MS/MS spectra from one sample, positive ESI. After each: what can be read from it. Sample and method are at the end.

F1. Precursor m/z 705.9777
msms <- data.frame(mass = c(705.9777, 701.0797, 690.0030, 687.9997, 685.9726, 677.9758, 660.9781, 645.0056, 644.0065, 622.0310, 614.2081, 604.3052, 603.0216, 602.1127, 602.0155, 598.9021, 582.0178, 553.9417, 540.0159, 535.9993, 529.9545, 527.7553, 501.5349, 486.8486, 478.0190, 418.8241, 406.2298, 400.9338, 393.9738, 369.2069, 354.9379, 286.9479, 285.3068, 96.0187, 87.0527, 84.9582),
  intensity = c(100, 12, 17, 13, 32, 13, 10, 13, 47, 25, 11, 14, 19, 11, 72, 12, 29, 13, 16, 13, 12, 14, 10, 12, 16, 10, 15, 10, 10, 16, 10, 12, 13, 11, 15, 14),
  label = c("C19H22FKNO20S2+ precursor", NA, NA, NA, "C19H21KNO20S2+ (HF lost)", NA, "C18H22KO20S2+ (CFN lost)", "C18H21FKNO19S+•", "C19H22FKO19S+•", "C19H21KNO20+ (HFS2 lost)", NA, NA, NA, NA, "C15H21FNO19S2+ (C4HKO lost)", NA, NA, NA, NA, NA, NA, NA, NA, NA, NA, NA, NA, NA, NA, NA, NA, NA, NA, NA, NA, "H2FS2+"))
Call: Best formula C19H22FNO20S2 as [M+K]+; not identified further. Retention time: 7 s.

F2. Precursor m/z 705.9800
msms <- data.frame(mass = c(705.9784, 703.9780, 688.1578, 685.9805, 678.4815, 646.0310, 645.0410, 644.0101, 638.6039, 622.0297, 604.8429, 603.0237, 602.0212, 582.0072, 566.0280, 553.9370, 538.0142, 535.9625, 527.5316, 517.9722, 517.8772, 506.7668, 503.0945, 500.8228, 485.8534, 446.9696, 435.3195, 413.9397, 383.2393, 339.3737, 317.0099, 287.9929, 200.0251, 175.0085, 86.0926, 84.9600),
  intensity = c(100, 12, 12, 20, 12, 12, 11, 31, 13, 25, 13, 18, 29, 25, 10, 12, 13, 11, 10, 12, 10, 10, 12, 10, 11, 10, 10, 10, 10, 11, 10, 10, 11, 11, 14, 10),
  label = c("C19H22FKNO20S2+ precursor", NA, NA, NA, NA, NA, NA, "C19H22FKO19S+•", NA, "C19H21KNO20+ (HFS2 lost)", NA, "C17H21FKO20+ (C2HNS2 lost)", "C17H22FKNO17S+ (C2O3S lost)", NA, NA, NA, NA, NA, NA, NA, NA, NA, "C16H22FNO16+•", NA, NA, NA, NA, NA, NA, NA, NA, NA, NA, "C2H7O9+", NA, NA))
Call: Formula only (level 4): C19H22FNO20S2, [M+K]+. Retention time: 136 s.

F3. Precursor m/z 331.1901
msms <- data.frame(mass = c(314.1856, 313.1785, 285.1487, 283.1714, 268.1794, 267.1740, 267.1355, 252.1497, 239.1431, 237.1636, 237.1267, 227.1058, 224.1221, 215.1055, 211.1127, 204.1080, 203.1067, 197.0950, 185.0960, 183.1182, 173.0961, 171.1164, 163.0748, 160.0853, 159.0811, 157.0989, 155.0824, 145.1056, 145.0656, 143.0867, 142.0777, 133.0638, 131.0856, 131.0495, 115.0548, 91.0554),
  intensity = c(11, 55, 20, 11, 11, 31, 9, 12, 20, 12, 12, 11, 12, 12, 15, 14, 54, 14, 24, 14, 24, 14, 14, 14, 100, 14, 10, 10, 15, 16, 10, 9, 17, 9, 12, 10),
  label = c(NA, "C20H25O3+ (H2O lost)", "C18H21O3+ (C2H6O lost)", NA, NA, "C19H23O+ (CH2O2 + H2O lost)", NA, "C18H20O+•", "C17H19O+ (C3H8O3 lost)", "C18H21+ (C2H6O4 lost)", "C17H17O+ (C3H10O3 lost)", "C15H15O2+ (C5H12O2 lost)", NA, "C14H15O2+ (C6H12O2 lost)", "C15H15O+ (C5H12O3 lost)", NA, "C13H15O2+ (C7H12O2 lost)", "C14H13O+ (C6H14O3 lost)", "C13H13O+ (C7H14O3 lost)", NA, "C12H13O+ (C8H14O3 lost)", "C13H15+ (C7H12O4 lost)", "C10H11O2+ (C10H16O2 lost)", NA, "C11H11O+ (C9H16O3 lost)", NA, NA, NA, "C10H9O+ (C10H18O3 lost)", NA, NA, NA, "C10H11+", "C9H7O+", "C9H7+", NA))
Call: The ion is C20H27O4+. (p = 1.00). Retention time: 309 s.

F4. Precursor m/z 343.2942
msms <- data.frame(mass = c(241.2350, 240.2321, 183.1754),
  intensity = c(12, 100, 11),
  label = c(NA, "C15H30NO+ (C4H9NO2 lost)", "C12H23O+ (C7H16N2O2 lost)"))
Call: The ion is C19H39N2O3+. (p = 1.00). Retention time: 324 s.

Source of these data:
Listed for the study as a whole: Homo sapiens, Rattus norvegicus
Instrument: maXis
Preparation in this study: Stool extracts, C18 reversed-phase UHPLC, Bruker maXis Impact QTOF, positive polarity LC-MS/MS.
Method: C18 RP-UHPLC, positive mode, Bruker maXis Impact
Material: stool
Study: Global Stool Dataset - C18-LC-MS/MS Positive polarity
